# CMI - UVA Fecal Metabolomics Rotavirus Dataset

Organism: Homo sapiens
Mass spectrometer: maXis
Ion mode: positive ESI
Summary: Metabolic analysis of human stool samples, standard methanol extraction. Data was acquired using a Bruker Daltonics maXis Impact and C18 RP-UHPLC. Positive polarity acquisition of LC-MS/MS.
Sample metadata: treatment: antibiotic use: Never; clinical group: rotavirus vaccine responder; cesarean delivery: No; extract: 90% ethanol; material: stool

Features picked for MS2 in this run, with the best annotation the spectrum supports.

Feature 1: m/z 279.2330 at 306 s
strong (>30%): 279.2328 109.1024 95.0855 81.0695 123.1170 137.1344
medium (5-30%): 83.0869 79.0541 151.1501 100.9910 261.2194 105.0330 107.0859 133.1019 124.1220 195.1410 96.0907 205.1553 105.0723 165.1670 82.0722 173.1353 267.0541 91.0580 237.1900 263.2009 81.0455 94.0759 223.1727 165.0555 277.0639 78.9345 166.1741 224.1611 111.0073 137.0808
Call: Ion formula C18H31O2+; adduct and structure open.
Peak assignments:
  79.0541 = C6H7+
  81.0695 = C6H9+
  83.0869 = C6H11+
  95.0855 = C7H11+
  105.0330 = C7H5O+
  107.0859 = C8H11+
  109.1024 = C8H13+
  123.1170 = C9H15+
  133.1019 = C10H13+
  263.2009 = C17H27O2+ (CH4 lost)
  279.2328 = C18H31O2+ precursor

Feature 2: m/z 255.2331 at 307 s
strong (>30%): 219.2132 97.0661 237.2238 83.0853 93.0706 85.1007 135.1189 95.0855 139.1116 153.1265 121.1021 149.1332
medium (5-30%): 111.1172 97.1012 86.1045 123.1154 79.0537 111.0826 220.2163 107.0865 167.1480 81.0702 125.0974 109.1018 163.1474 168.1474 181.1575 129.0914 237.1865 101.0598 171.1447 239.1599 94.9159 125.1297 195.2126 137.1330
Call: Ion formula C16H31O2+; adduct and structure open.
Peak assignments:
  79.0537 = C6H7+
  81.0702 = C6H9+
  83.0853 = C6H11+
  85.1007 = C6H13+
  93.0706 = C7H9+
  95.0855 = C7H11+
  97.0661 = C6H9O+
  97.1012 = C7H13+
  101.0598 = C5H9O2+
  107.0865 = C8H11+
  109.1018 = C8H13+
  111.1172 = C8H15+
  121.1021 = C9H13+
  125.0974 = C8H13O+
  129.0914 = C7H13O2+
  137.1330 = C10H17+
  139.1116 = C9H15O+
  195.2126 = C14H27+ (C2H4O2 lost)
  219.2132 = C16H27+ (2 H2O lost)
  237.2238 = C16H29O+ (H2O lost)

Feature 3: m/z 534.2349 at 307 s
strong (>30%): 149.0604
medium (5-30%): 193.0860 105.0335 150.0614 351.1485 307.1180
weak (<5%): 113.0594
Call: Likely formula C27H32O10 ([M+NH4]+, ion C27H36NO10+). Class: Benzene and substituted derivatives.
Structure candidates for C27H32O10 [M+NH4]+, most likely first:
  O=C(CCCC(=O)OCCOCCOC(=O)c1ccccc1)OCCOCCOC(=O)c1ccccc1 (in silico) 17%
  CC(CC(=O)OCCOCCOC(=O)c1ccccc1)C(=O)OCCOCCOC(=O)c1ccccc1 (in silico) 3%
  something else 80%
Peak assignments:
  105.0335 = C7H5O+
  149.0604 = C9H9O2+
  193.0860 = C11H13O3+
  307.1180 = C16H19O6+

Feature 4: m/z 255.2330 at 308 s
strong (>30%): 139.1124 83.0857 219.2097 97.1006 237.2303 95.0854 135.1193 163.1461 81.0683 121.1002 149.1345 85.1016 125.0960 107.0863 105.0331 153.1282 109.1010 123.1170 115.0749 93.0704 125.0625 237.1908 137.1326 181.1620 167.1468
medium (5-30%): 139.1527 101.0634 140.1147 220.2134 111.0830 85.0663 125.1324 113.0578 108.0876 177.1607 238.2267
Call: Ion formula C16H31O2+; adduct and structure open.
Peak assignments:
  83.0857 = C6H11+
  85.0663 = C5H9O+
  85.1016 = C6H13+
  93.0704 = C7H9+
  95.0854 = C7H11+
  97.1006 = C7H13+
  107.0863 = C8H11+
  109.1010 = C8H13+
  115.0749 = C6H11O2+
  123.1170 = C9H15+
  125.0960 = C8H13O+
  125.1324 = C9H17+
  137.1326 = C10H17+
  139.1124 = C9H15O+
  153.1282 = C10H17O+
  219.2097 = C16H27+ (2 H2O lost)

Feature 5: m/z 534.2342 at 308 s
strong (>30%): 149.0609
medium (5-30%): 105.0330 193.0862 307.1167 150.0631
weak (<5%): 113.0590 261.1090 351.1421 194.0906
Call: Likely formula C27H32O10 ([M+NH4]+, ion C27H36NO10+).
Structure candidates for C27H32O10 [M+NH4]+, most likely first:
  O=C(CCCC(=O)OCCOCCOC(=O)c1ccccc1)OCCOCCOC(=O)c1ccccc1 (in silico) 17%
  CC(CC(=O)OCCOCCOC(=O)c1ccccc1)C(=O)OCCOCCOC(=O)c1ccccc1 (in silico) 3%
  something else 80%
Peak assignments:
  105.0330 = C7H5O+
  113.0590 = C6H9O2+
  149.0609 = C9H9O2+
  193.0862 = C11H13O3+
  307.1167 = C16H19O6+

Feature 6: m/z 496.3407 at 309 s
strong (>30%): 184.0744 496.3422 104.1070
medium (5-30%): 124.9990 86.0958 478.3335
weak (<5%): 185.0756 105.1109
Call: LPC 16:0, C24H50NO7P, [M+H]+; lysophosphatidylcholine by its class-specific fragments.
Peak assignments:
  86.0958 = C5H12N+
  104.1070 = C5H14NO+
  124.9990 = C2H6O4P+
  184.0744 = C5H15NO4P+
  478.3335 = C24H49NO6P+ (H2O lost)
  496.3422 = C24H51NO7P+ precursor

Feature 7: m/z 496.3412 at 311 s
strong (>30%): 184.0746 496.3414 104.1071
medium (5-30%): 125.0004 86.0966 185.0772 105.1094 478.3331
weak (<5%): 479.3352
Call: LPC 16:0, C24H50NO7P, [M+H]+; lysophosphatidylcholine by its class-specific fragments.
Peak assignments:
  86.0966 = C5H12N+
  104.1071 = C5H14NO+
  125.0004 = C2H6O4P+
  184.0746 = C5H15NO4P+
  478.3331 = C24H49NO6P+ (H2O lost)
  496.3414 = C24H51NO7P+ precursor

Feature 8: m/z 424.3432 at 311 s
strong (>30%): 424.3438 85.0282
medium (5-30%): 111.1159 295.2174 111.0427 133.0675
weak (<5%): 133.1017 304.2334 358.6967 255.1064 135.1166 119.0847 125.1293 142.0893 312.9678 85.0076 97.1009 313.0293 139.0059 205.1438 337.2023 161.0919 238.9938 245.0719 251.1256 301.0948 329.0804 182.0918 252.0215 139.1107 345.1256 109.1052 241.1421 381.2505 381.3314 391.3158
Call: Ion formula C25H46NO4+; adduct and structure open.
Peak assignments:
  85.0282 = C4H5O2+
  97.1009 = C7H13+
  119.0847 = C9H11+
  133.1017 = C10H13+
  135.1166 = C10H15+
  205.1438 = C10H21O4+
  424.3438 = C25H46NO4+ precursor

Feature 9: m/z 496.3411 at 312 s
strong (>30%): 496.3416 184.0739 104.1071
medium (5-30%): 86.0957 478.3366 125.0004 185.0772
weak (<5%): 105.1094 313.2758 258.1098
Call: Lipid: LPC 16:0 (C24H50NO7P, [M+H]+). Branching and the place of the chain on the backbone are not determined.
Peak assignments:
  86.0957 = C5H12N+
  104.1071 = C5H14NO+
  125.0004 = C2H6O4P+
  184.0739 = C5H15NO4P+

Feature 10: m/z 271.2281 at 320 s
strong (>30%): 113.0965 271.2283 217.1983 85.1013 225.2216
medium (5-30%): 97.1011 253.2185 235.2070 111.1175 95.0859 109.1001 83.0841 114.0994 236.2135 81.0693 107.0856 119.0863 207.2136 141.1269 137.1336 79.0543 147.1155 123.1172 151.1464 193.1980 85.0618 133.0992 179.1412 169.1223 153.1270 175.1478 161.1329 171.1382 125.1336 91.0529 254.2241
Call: Likely formula C16H30O3 ([M+H]+, ion C16H31O3+).
Structure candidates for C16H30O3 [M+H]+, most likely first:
  10-keto palmitic acid, CCCCCCC(=O)CCCCCCCCC(=O)O 27%
  something else 73%
Peak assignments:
  79.0543 = C6H7+
  81.0693 = C6H9+
  85.1013 = C6H13+
  95.0859 = C7H11+
  97.1011 = C7H13+
  107.0856 = C8H11+
  111.1175 = C8H15+
  113.0965 = C7H13O+
  119.0863 = C9H11+
  123.1172 = C9H15+
  125.1336 = C9H17+
  137.1336 = C10H17+
  141.1269 = C9H17O+
  153.1270 = C10H17O+
  169.1223 = C10H17O2+
  171.1382 = C10H19O2+
  175.1478 = C13H19+ (C3H12O3 lost)
  225.2216 = C15H29O+ (CH2O2 lost)
  235.2070 = C16H27O+ (2 H2O lost)
  253.2185 = C16H29O2+ (H2O lost)
  271.2283 = C16H31O3+ precursor

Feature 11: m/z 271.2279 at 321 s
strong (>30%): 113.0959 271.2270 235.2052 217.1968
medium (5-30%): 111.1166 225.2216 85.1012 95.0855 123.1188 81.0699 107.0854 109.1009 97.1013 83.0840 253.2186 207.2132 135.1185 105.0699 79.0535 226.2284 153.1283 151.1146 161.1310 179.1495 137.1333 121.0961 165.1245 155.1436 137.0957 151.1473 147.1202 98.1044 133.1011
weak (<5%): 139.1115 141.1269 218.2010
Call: Ion formula C16H31O3+; adduct and structure open.
Peak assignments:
  79.0535 = C6H7+
  81.0699 = C6H9+
  85.1012 = C6H13+
  95.0855 = C7H11+
  97.1013 = C7H13+
  105.0699 = C8H9+
  107.0854 = C8H11+
  109.1009 = C8H13+
  111.1166 = C8H15+
  113.0959 = C7H13O+
  133.1011 = C10H13+
  135.1185 = C10H15+
  137.0957 = C9H13O+
  137.1333 = C10H17+
  139.1115 = C9H15O+
  141.1269 = C9H17O+
  153.1283 = C10H17O+
  155.1436 = C10H19O+
  207.2132 = C15H27+ (CH2O2 + H2O lost)
  217.1968 = C16H25+ (3 H2O lost)
  225.2216 = C15H29O+ (CH2O2 lost)
  235.2052 = C16H27O+ (2 H2O lost)
  253.2186 = C16H29O2+ (H2O lost)
  271.2270 = C16H31O3+ precursor

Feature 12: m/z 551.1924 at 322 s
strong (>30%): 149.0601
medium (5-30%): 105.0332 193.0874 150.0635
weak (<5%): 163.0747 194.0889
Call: Ion formula C30H31O10+; adduct and structure open.
Peak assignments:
  105.0332 = C7H5O+
  149.0601 = C9H9O2+
  193.0874 = C11H13O3+

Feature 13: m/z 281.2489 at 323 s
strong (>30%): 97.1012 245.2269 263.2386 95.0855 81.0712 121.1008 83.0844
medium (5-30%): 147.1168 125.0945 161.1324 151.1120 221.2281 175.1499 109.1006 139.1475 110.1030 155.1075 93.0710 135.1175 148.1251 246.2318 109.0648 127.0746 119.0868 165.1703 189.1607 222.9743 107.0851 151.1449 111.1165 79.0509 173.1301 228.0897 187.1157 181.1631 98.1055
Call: Ion formula C18H33O2+; adduct and structure open.
Peak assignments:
  81.0712 = C6H9+
  93.0710 = C7H9+
  95.0855 = C7H11+
  97.1012 = C7H13+
  107.0851 = C8H11+
  109.0648 = C7H9O+
  109.1006 = C8H13+
  111.1165 = C8H15+
  119.0868 = C9H11+
  121.1008 = C9H13+
  127.0746 = C7H11O2+
  135.1175 = C10H15+
  139.1475 = C10H19+
  147.1168 = C11H15+
  151.1120 = C10H15O+
  155.1075 = C9H15O2+
  221.2281 = C16H29+ (C2H4O2 lost)
  245.2269 = C18H29+ (2 H2O lost)
  263.2386 = C18H31O+ (H2O lost)

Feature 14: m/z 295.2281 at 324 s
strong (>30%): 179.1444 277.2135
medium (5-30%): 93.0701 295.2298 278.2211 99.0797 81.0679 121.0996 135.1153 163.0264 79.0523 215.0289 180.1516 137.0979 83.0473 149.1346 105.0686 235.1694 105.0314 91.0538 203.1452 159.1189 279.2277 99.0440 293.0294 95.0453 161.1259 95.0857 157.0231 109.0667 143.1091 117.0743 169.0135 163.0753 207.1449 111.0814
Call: Ion formula C18H31O3+; adduct and structure open.
Peak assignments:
  91.0538 = C7H7+
  93.0701 = C7H9+
  95.0857 = C7H11+
  99.0440 = C5H7O2+
  99.0797 = C6H11O+
  111.0814 = C7H11O+
  179.1444 = C12H19O+
  235.1694 = C15H23O2+ (C3H8O lost)
  295.2298 = C18H31O3+ precursor

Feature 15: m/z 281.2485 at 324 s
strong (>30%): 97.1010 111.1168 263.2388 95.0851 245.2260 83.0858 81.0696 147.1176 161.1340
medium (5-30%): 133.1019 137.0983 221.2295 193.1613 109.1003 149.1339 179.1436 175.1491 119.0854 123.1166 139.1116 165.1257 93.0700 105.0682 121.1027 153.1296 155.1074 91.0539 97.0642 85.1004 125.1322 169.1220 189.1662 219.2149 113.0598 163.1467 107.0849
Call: Ion formula C18H33O2+; adduct and structure open.
Peak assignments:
  81.0696 = C6H9+
  83.0858 = C6H11+
  85.1004 = C6H13+
  91.0539 = C7H7+
  93.0700 = C7H9+
  95.0851 = C7H11+
  97.0642 = C6H9O+
  97.1010 = C7H13+
  107.0849 = C8H11+
  109.1003 = C8H13+
  111.1168 = C8H15+
  113.0598 = C6H9O2+
  119.0854 = C9H11+
  121.1027 = C9H13+
  123.1166 = C9H15+
  125.1322 = C9H17+
  133.1019 = C10H13+
  139.1116 = C9H15O+
  147.1176 = C11H15+
  149.1339 = C11H17+
  155.1074 = C9H15O2+
  169.1220 = C10H17O2+
  179.1436 = C12H19O+
  245.2260 = C18H29+ (2 H2O lost)
  263.2388 = C18H31O+ (H2O lost)

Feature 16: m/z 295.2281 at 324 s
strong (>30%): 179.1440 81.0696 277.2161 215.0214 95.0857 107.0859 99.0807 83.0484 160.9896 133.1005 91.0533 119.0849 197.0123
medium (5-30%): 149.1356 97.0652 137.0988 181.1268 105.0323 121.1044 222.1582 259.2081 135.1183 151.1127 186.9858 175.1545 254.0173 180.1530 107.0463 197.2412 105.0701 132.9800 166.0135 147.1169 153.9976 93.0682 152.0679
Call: Ion formula C18H31O3+; adduct and structure open.
Peak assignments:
  81.0696 = C6H9+
  83.0484 = C5H7O+
  91.0533 = C7H7+
  95.0857 = C7H11+
  97.0652 = C6H9O+
  99.0807 = C6H11O+
  105.0701 = C8H9+
  107.0859 = C8H11+
  119.0849 = C9H11+
  133.1005 = C10H13+
  135.1183 = C10H15+
  147.1169 = C11H15+
  151.1127 = C10H15O+
  179.1440 = C12H19O+
  259.2081 = C18H27O+ (2 H2O lost)
  277.2161 = C18H29O2+ (H2O lost)

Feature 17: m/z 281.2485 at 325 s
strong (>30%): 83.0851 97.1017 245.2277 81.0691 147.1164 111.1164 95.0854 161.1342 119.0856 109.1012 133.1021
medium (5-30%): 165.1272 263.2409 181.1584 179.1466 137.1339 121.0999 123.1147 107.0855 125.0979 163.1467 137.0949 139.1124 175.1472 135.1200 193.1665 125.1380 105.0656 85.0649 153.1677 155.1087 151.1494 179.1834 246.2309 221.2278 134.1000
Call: Ion formula C18H33O2+; adduct and structure open. Class: Fatty Acyls.
Peak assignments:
  81.0691 = C6H9+
  83.0851 = C6H11+
  85.0649 = C5H9O+
  95.0854 = C7H11+
  97.1017 = C7H13+
  107.0855 = C8H11+
  109.1012 = C8H13+
  111.1164 = C8H15+
  119.0856 = C9H11+
  125.0979 = C8H13O+
  133.1021 = C10H13+
  137.1339 = C10H17+
  139.1124 = C9H15O+
  147.1164 = C11H15+
  151.1494 = C11H19+
  165.1272 = C11H17O+
  181.1584 = C12H21O+
  221.2278 = C16H29+ (C2H4O2 lost)
  245.2277 = C18H29+ (2 H2O lost)

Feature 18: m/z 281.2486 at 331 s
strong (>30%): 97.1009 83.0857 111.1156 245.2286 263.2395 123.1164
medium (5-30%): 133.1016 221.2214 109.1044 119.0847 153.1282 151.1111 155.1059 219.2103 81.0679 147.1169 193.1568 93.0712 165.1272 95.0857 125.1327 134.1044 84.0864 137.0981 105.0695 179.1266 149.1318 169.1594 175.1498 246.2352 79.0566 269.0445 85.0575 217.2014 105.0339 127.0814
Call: Ion formula C18H33O2+; adduct and structure open.
Peak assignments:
  83.0857 = C6H11+
  93.0712 = C7H9+
  95.0857 = C7H11+
  97.1009 = C7H13+
  105.0695 = C8H9+
  119.0847 = C9H11+
  123.1164 = C9H15+
  125.1327 = C9H17+
  133.1016 = C10H13+
  147.1169 = C11H15+
  149.1318 = C11H17+
  151.1111 = C10H15O+
  153.1282 = C10H17O+
  165.1272 = C11H17O+
  169.1594 = C11H21O+
  219.2103 = C16H27+ (C2H6O2 lost)
  245.2286 = C18H29+ (2 H2O lost)
  263.2395 = C18H31O+ (H2O lost)
